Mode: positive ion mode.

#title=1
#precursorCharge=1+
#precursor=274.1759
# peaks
pk 70.0655 93 C4H8N+
pk 72.0811 44 C4H10N+
pk 84.0810 52 C5H10N+
pk 86.0966 999 C5H12N+
pk 157.1338 502 C8H17N2O+
pk 161.0923 112 C6H13N2O3+
pk 185.1287 185 C9H17N2O2+ loss of C3H7NO2
Interpretation: Likely formula C12H23N3O4 ([M+H]+, ion C12H24N3O4+). Likely class: Polypeptides. (p = 1.00). Elutes at 0.5 min.
Possible structures for C12H23N3O4 [M+H]+ (probability): Ile-Ala-Ala, CCC(C)C(N)C(=O)NC(C)C(=O)NC(C)C(=O)O (15%); Leu-Ala-Ala, CC(C)CC(N)C(=O)NC(C)C(=O)NC(C)C(=O)O (11%); other (74%)

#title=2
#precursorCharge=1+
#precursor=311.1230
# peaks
pk 70.0655 436
pk 84.0446 362 C4H6NO+
pk 123.0441 215 C7H7O2+
pk 130.0500 161 C5H8NO3+
pk 136.0759 949 C8H10NO+
pk 147.0442 156 C9H7O2+
pk 165.0548 999 C9H9O3+
pk 182.0813 730 C9H12NO3+
pk 202.0864 129 C12H12NO2+
pk 213.1236 393
Interpretation: Tentative: Glutamyltyrosine (C14H18N2O6, [M+H]+), C(Cc1ccc(O)cc1)(NC(=O)CCC(N)C(=O)O)C(=O)O, or a close isomer. The spectrum does not separate it from alpha-Glutamyl-Tyrosine (NC(CCC(=O)O)C(=O)NC(Cc1ccc(O)cc1)C(=O)O). Compound class: Organic acids and derivatives > Carboxylic acids and derivatives. Elutes at 0.5 min.

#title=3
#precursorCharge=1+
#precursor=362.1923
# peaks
pk 74.0603 59 C3H8NO+
pk 84.0446 64 C4H6NO+
pk 86.0966 999 C5H12N+
pk 102.0550 110 C4H8NO2+
pk 120.0656 133 C4H10NO3+
pk 187.1443 145 C9H19N2O2+
pk 213.0872 98 C9H13N2O4+
pk 215.1394 301 C10H19N2O3+
pk 231.0978 119 C9H15N2O5+
pk 243.1340 143 C11H19N2O4+
Interpretation: Likely formula C15H27N3O7 ([M+H]+, ion C15H28N3O7+). Likely class: Polypeptides. (p = 0.98). Elutes at 0.5 min.
Possible structures for C15H27N3O7 [M+H]+ (probability): Leu-Thr-Glu, CC(C)CC(N)C(=O)NC(C(=O)NC(CCC(=O)O)C(=O)O)C(C)O (12%); Ile-Thr-Glu, CCC(C)C(N)C(=O)NC(C(=O)NC(CCC(=O)O)C(=O)O)C(C)O (9%); other (79%)

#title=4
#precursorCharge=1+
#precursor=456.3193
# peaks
pk 70.0655 769 C4H8N+
pk 72.0811 265 C4H10N+
pk 84.0810 258 C5H10N+
pk 86.0966 366 C5H12N+
pk 110.0714 411 C5H8N3+
pk 129.1024 366
pk 147.1130 255 C6H15N2O2+
pk 156.0770 375 C6H10N3O2+
pk 244.1658 999 C11H22N3O3+
pk 456.3204 268 precursor
Interpretation: Likely formula C22H41N5O5 ([M+H]+, ion C22H42N5O5+). Likely class: Polypeptides. (p = 0.97). Elutes at 0.5 min.
Possible structures for C22H41N5O5 [M+H]+ (probability): CC(C)CC(N)C(=O)NC(C(=O)N1CCCC1C(=O)NC(CCCCN)C(=O)O)C(C)C (in silico) (7%); CCC(C)C(N)C(=O)NC(C(=O)N1CCCC1C(=O)NC(CCCCN)C(=O)O)C(C)C (in silico) (4%); CCC(C)C(NC(=O)C(N)C(C)C)C(=O)N1CCCC1C(=O)NC(CCCCN)C(=O)O (in silico) (4%); other (85%)

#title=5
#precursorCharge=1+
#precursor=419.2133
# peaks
pk 72.0811 466 C4H10N+
pk 74.0604 210 C3H8NO+
pk 84.0446 154 C4H6NO+
pk 86.0966 999 C5H12N+
pk 101.0711 143 C4H9N2O+
pk 102.0551 173 C4H8NO2+
pk 110.0714 157 C5H8N3+
pk 187.0717 182 C7H11N2O4+
pk 187.1443 261 C9H19N2O2+
pk 201.0871 138 C8H13N2O4+
Interpretation: Likely formula C17H30N4O8 ([M+H]+, ion C17H31N4O8+). Likely class: Polypeptides. (p = 0.97). Elutes at 0.5 min.

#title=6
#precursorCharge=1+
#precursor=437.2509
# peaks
pk 70.0655 483 C4H8N+
pk 86.0966 257 C5H12N+
pk 110.0714 460 C5H8N3+
pk 156.0771 902 C6H10N3O2+
pk 157.1338 162 C8H17N2O+
pk 166.0614 84 C7H8N3O2+
pk 235.1193 853 C11H15N4O2+
pk 253.1298 999 C11H17N4O3+
pk 254.1333 58
pk 437.2560 116 precursor
Interpretation: Likely formula C20H32N6O5 ([M+H]+, ion C20H33N6O5+). Likely class: Polypeptides. (p = 0.99). Elutes at 0.5 min.
Possible structures for C20H32N6O5 [M+H]+ (probability): CCC(C)C(NC(=O)C(C)N)C(=O)N1CCCC1C(=O)NC(Cc1cnc[nH]1)C(=O)O (in silico) (8%); CC(C)CC(NC(=O)C(C)N)C(=O)N1CCCC1C(=O)NC(Cc1cnc[nH]1)C(=O)O (in silico) (7%); other (85%)

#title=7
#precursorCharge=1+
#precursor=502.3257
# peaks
pk 70.0655 434 C4H8N+
pk 72.0811 259 C4H10N+
pk 84.0810 318 C5H10N+
pk 86.0966 999 C5H12N+
pk 129.1023 496
pk 147.1129 226 C6H15N2O2+
pk 199.1807 342 C11H23N2O+
pk 258.1450 292 C11H20N3O4+
pk 276.1555 206 C11H22N3O5+
pk 502.3249 392 precursor
Interpretation: Likely formula C23H43N5O7 ([M+H]+, ion C23H44N5O7+). Likely class: Polypeptides. (p = 0.91). Elutes at 0.5 min.

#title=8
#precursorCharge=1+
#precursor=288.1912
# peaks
pk 70.0655 140 C4H8N+
pk 72.0811 600 C4H10N+
pk 86.0966 999 C5H12N+
pk 171.1494 160 C9H19N2O+
pk 175.1076 110 C7H15N2O3+
pk 175.1195 93
pk 185.1651 461 C10H21N2O+
pk 199.1442 50 C10H19N2O2+ loss of C3H7NO2
pk 213.1600 136 C11H21N2O2+ loss of C2H5NO2
Interpretation: Likely formula C13H25N3O4 ([M+H]+, ion C13H26N3O4+). Likely class: Polypeptides. (p = 0.98). Elutes at 0.5 min.
Possible structures for C13H25N3O4 [M+H]+ (probability): Ile-Val-Gly, CCC(C)C(N)C(=O)NC(C(=O)NCC(=O)O)C(C)C (43%); Val-Ile-Gly, CCC(C)C(NC(=O)C(N)C(C)C)C(=O)NCC(=O)O (4%); other (53%)

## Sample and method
Source: Mus musculus
MS platform: Q Exactive
Preparation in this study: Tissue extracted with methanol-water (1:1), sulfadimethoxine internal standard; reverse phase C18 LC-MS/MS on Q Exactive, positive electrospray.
Material: duodenum
Extract: methanol-water (1:1)
Method: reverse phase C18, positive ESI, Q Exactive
Project: ABX 3D Mouse Plates 1-16
